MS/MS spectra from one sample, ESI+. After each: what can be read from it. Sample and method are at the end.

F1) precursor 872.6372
687.6288 100 C45H83O4+ (C3H8NO6P lost)
423.3843 11 C27H51O3+
352.2845 20 C21H38NO3+
349.3464 29 C24H45O+
339.2893 13 C21H39O3+
331.3359 11 C24H43+
265.2525 26 C18H33O+
247.2420 10 C18H31+
184.0736 9
163.1479 5 C12H19+
155.0104 10 C3H8O5P+
151.1483 10 C11H19+
149.1326 16 C11H17+
141.1274 7 C9H17O+
137.1326 11 C10H17+
135.1169 31 C10H15+
125.1327 9 C9H17+
123.1171 26 C9H15+
121.1014 32 C9H13+
113.0966 7 C7H13O+
111.1172 38 C8H15+
109.1016 51 C8H13+
107.0860 13 C8H11+
99.0809 4 C6H11O+
97.1017 68 C7H13+
95.0861 88 C7H11+
93.0704 12 C7H9+
88.0399 13 C3H6NO2+
85.1018 13 C6H13+
85.0654 6 C5H9O+
83.0862 77 C6H11+
81.0705 63 C6H9+
79.0549 7 C6H7+
71.0863 20 C5H11+
69.0706 67 C5H9+
67.0550 38 C5H7+
Interpretation: Fragments are those of a phosphatidylserine. Mass fits PS 42:2, C48H90NO10P, as [M+H]+. RT = 1436 s Collision energy 30.

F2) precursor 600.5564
575.6868 2
572.4497 2
565.5194 26 C36H69O4+ (H2O + NH3 lost)
545.0420 2
529.0234 2
341.3047 9 C21H41O3+
327.2893 82 C20H39O3+
313.2735 100 C19H37O3+
299.2580 12 C18H35O3+
271.2631 4 C17H35O2+
257.2473 4
253.2522 4
252.2690 4 C17H34N+
227.8918 4
137.1322 3
125.1326 3
123.1171 14 C9H15+
111.1172 4
109.1016 23 C8H13+
102.1281 35
97.1017 14 C7H13+
97.0651 4 C6H9O+
95.0860 39 C7H11+
88.1127 18
85.1018 35 C6H13+
83.0861 18 C6H11+
81.0705 19 C6H9+
74.0970 11
71.0863 40 C5H11+
69.0706 8 C5H9+
67.0549 4
60.0816 13
59.0611 2
57.0707 40 C4H9+
57.0343 10 C3H5O+
Interpretation: Ion formula C36H74NO5+; adduct and structure open. Confidence 1.00. RT = 1429 s Collision energy 30.

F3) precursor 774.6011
633.5815 100 C41H77O4+ (C2H8NO4P lost)
367.3203 7 C23H43O3+
341.3046 6 C21H41O3+
336.3259 9 C22H42NO+
293.2838 19 C20H37O+
275.2729 4 C20H35+
267.2678 9 C18H35O+
265.2526 3
184.0734 91 C5H15NO4P+
165.1637 3
163.1482 5 C12H19+
151.1483 4 C11H19+
149.1326 7 C11H17+
137.1325 10 C10H17+
135.1169 13 C10H15+
125.1327 6 C9H17+
123.1170 25 C9H15+
121.1015 13 C9H13+
111.1171 24 C8H15+
109.1016 46 C8H13+
107.0857 5 C8H11+
102.1282 9 C6H16N+
99.1173 4
99.0809 4
97.1017 56 C7H13+
95.0860 71 C7H11+
93.0704 5 C7H9+
86.0970 5 C5H12N+
85.1018 36 C6H13+
83.0861 47 C6H11+
81.0705 54 C6H9+
71.0862 50 C5H11+
69.0706 33 C5H9+
67.0550 20 C5H7+
57.0707 52 C4H9+
55.0551 10 C4H7+
Interpretation: Ion formula C43H85NO8P+; adduct and structure open. Confidence 1.00. RT = 1430 s Collision energy 30.

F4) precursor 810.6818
282.2791 12 C18H36NO+
264.2685 100 C18H34N+
252.2686 11 C17H34N+
Interpretation: Fragments are those of a hexosylceramide. Mass fits HexCer 18:1;O2/24:1, C48H91NO8, as [M+H]+. RT = 1426 s Collision energy 30.

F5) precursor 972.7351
630.6188 3
612.6086 2
368.3886 2
282.2791 8 C18H36NO+
280.2635 15 C18H34NO+
264.2684 58 C18H34N+
262.2528 100 C18H32N+
252.2684 5 C17H34N+
250.2528 11 C17H32N+
85.0290 2
Interpretation: [M+H]+ of Hex2Cer 42:2;O2, C54H101NO13. Confidence 0.93. RT = 1433 s Collision energy 30.

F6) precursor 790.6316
184.0733 100 C5H15NO4P+
86.0970 6 C5H12N+
Interpretation: PC 36:0, C44H88NO8P, [M+H]+; phosphatidylcholine by its class-specific fragments. Only the total of carbons and double bonds is known. RT = 1423 s Collision energy 30.

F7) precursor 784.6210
643.5994 3
360.3256 3
184.0735 30 C5H15NO4P+
121.1015 3
113.1328 6 C8H17+
109.1016 5 C8H13+
102.1282 11 C6H16N+
99.1173 10 C7H15+
97.1016 5 C7H13+
95.0861 6 C7H11+
93.0705 3
85.1018 81 C6H13+
83.0861 4
81.0706 7 C6H9+
74.0971 4 C4H12N+
71.0863 100 C5H11+
69.0706 4 C5H9+
67.0550 7 C5H7+
60.0815 3
57.0707 100 C4H9+
57.0344 43 C3H5O+
Interpretation: Ion formula C45H87NO7P+; adduct and structure open. Confidence 0.92. RT = 1427 s Collision energy 30.

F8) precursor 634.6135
282.2792 13 C18H36NO+
268.2636 10 C17H34NO+
264.2685 100 C18H34N+
252.2686 12 C17H34N+
250.2529 69 C17H32N+
238.2528 9 C16H32N+
236.2372 5 C16H30N+
121.1014 2
102.1282 11 C6H16N+
95.0860 4
88.1127 3
85.1018 2
83.0861 2
81.0706 3
71.0863 2
69.0706 2
60.0452 2
57.0707 2
Interpretation: Level 3: Cer 41:2;O2 | C41H79NO3 | [M+H]+. RT = 1443 s Collision energy 30.

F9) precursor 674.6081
387.2894 55
313.2524 45 C22H33O+
215.1793 30 C16H23+
201.1638 39 C15H21+
175.1482 23 C13H19+
173.1326 50 C13H17+
171.1166 23 C13H15+
161.1326 22 C12H17+
159.1167 32 C12H15+
157.1014 20 C12H13+
149.1325 18 C11H17+
147.1169 23 C11H15+
145.1013 52 C11H13+
135.1170 35 C10H15+
133.1013 42 C10H13+
131.0857 54 C10H11+
121.1015 38 C9H13+
119.0860 34 C9H11+
117.0702 26 C9H9+
109.1016 33 C8H13+
107.0860 35 C8H11+
105.0703 29 C8H9+
102.1283 42
95.0861 62 C7H11+
93.0704 40 C7H9+
91.0548 31 C7H7+
88.1126 23
85.1019 68 C6H13+
81.0705 47 C6H9+
79.0550 21 C6H7+
75.0448 21 C3H7O2+
71.0863 100 C5H11+
69.0706 11 C5H9+
67.0550 61 C5H7+
57.0707 90 C4H9+
57.0343 42 C3H5O+
Interpretation: Ion formula C43H80NO4+; adduct and structure open. Confidence 0.99. RT = 1436 s Collision energy 30.

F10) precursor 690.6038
389.3047 40 C25H41O3+
341.3049 100 C21H41O3+
315.2677 19 C22H35O+
297.2577 16 C22H33+
217.1952 6 C16H25+
213.1631 6 C16H21+
203.1793 18 C15H23+
189.1637 7 C14H21+
185.1323 13 C14H17+
157.1012 7 C12H13+
135.1167 16 C10H15+
133.1013 29 C10H13+
131.0856 17 C10H11+
123.1172 6 C9H15+
121.1013 21 C9H13+
119.0857 19 C9H11+
111.1171 7 C8H15+
109.1016 29 C8H13+
107.0860 15 C8H11+
105.0703 19 C8H9+
102.1281 41
97.1017 15 C7H13+
95.0861 62 C7H11+
93.0703 17 C7H9+
91.0548 18 C7H7+
88.1126 16
85.1018 35 C6H13+
83.0861 16 C6H11+
81.0705 41 C6H9+
71.0862 33 C5H11+
69.0706 16 C5H9+
67.0550 27 C5H7+
60.0816 6
57.0707 39 C4H9+
57.0343 14 C3H5O+
55.0551 7 C4H7+
Interpretation: Ion formula C43H80NO5+; adduct and structure open. Confidence 1.00. RT = 1424 s Collision energy 30.

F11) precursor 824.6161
683.5972 22 C45H79O4+ (C2H8NO4P lost)
451.3778 8 C28H51O4+
397.3677 100 C25H49O3+
330.2787 12 C22H36NO+
269.2259 7 C20H29+
203.1796 23 C15H23+
184.0734 46 C5H15NO4P+
161.1326 6 C12H17+
147.1169 6 C11H15+
145.1010 6 C11H13+
137.1324 7 C10H17+
135.1169 6 C10H15+
133.1013 20 C10H13+
131.0858 10 C10H11+
123.1171 19 C9H15+
121.1015 13 C9H13+
119.0858 29 C9H11+
117.0702 11 C9H9+
111.1172 9 C8H15+
109.1015 29 C8H13+
107.0859 12 C8H11+
105.0703 22 C8H9+
102.1281 10 C6H16N+
97.1017 24 C7H13+
97.0652 7 C6H9O+
95.0860 59 C7H11+
93.0704 17 C7H9+
91.0548 31 C7H7+
86.0971 5 C5H12N+
85.1018 41 C6H13+
83.0861 21 C6H11+
81.0705 46 C6H9+
79.0549 20 C6H7+
71.0863 48 C5H11+
69.0706 19 C5H9+
67.0550 34 C5H7+
Interpretation: Ion formula C47H87NO8P+; adduct and structure open. Confidence 0.99. RT = 1426 s Collision energy 30.

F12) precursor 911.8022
630.6181 3
614.6229 2
612.6081 2
282.2791 13 C18H36NO+
264.2685 100 C18H34N+
252.2686 9 C17H34N+
102.1282 5 C6H16N+
Interpretation: Ion C54H107N2O8+, likely [M+NH4]+ of C54H103NO8; structure open. Confidence 0.92. RT = 1430 s Collision energy 30.

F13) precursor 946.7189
604.6028 3
340.3571 2
282.2791 14 C18H36NO+
264.2685 100 C18H34N+
252.2686 11 C17H34N+
236.2372 6 C16H30N+
Interpretation: Ion C52H100NO13+, likely [M+H]+ of C52H99NO13; structure open. Confidence 0.98. RT = 1430 s Collision energy 30.

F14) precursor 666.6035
631.5665 14 C41H75O4+ (H2O + NH3 lost)
367.3206 52 C23H43O3+
339.2893 66 C21H39O3+
327.3369 45
311.2581 3
310.3104 100 C20H40NO+
309.3263 38
293.2840 6 C20H37O+
275.2731 3
265.2527 7 C18H33O+
163.1483 3
149.1326 7 C11H17+
137.1325 3
135.1169 11 C10H15+
125.1326 3
123.1172 6 C9H15+
121.1014 13 C9H13+
111.1172 10 C8H15+
109.1015 17 C8H13+
107.0859 4
102.1282 14
97.1017 21 C7H13+
97.0653 3
95.0860 26 C7H11+
93.0705 3
85.1018 7 C6H13+
83.0862 24 C6H11+
81.0705 20 C6H9+
74.0971 30
71.0863 7 C5H11+
69.0706 18 C5H9+
67.0550 11 C5H7+
60.0816 8
57.0707 10 C4H9+
57.0343 4 C3H5O+
55.0550 4 C4H7+
Interpretation: Ion formula C41H80NO5+; adduct and structure open. Confidence 1.00. RT = 1450 s Collision energy 30.

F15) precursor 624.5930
577.9091 3
560.2552 3
340.3579 5 C22H46NO+
339.2892 100 C21H39O3+
311.2934 6 C20H39O2+
294.9059 3
184.9201 3
149.1321 4 C11H17+
135.1169 13 C10H15+
130.9324 3
125.8593 3
123.1171 6 C9H15+
121.1013 16 C9H13+
111.1172 20 C8H15+
111.0810 3
109.1015 17 C8H13+
107.0858 3
102.1282 84
99.0445 3
97.1017 47 C7H13+
97.0652 13 C6H9O+
95.0860 28 C7H11+
88.1126 24
85.1018 25 C6H13+
83.0861 46 C6H11+
81.0705 18 C6H9+
74.0970 19
71.0863 20 C5H11+
71.0499 3
69.0706 40 C5H9+
67.0550 4
60.0816 23
59.0611 4
57.0707 19 C4H9+
57.0343 5 C3H5O+
55.0551 17 C4H7+
Interpretation: Ion formula C39H78NO4+; adduct and structure open. Class: Glycerolipids. Confidence 1.00. RT = 1439 s Collision energy 30.

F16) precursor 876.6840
184.0734 100 C5H15NO4P+
125.0000 3
86.0970 7 C5H12N+
Interpretation: Level 3: PC O-44:6 | C52H94NO7P | [M+H]+. RT = 1430 s Collision energy 30.

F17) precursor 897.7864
630.6182 3
282.2791 10 C18H36NO+
264.2686 100 C18H34N+
252.2685 10 C17H34N+
184.0735 6
88.1127 16 C5H14N+
Interpretation: Ion C53H105N2O8+, likely [M+NH4]+ of C53H101NO8; structure open. Confidence 0.92. RT = 1433 s Collision energy 30.

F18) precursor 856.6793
184.0734 100 C5H15NO4P+
125.0000 2
86.0970 6 C5H12N+
Interpretation: Ion C49H95NO8P+, likely [M+H]+ of C49H94NO8P; structure open. Confidence 0.99. RT = 1440 s Collision energy 30.

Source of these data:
Sample origin: Homo sapiens
Instrument: Thermo Q Exactive Orbitrap
This injection: material: pancreatic cancer cells; extract: methanol/MTBE/water lipid extraction (upper MTBE phase); strain: MiaPaCa-2; chromatography: Reversed phase; Cadenza CD-C18 HPLC column (3.0 μm) 2.0 mm i.d. x 150 mm length (Imtakt, CD025)
Title: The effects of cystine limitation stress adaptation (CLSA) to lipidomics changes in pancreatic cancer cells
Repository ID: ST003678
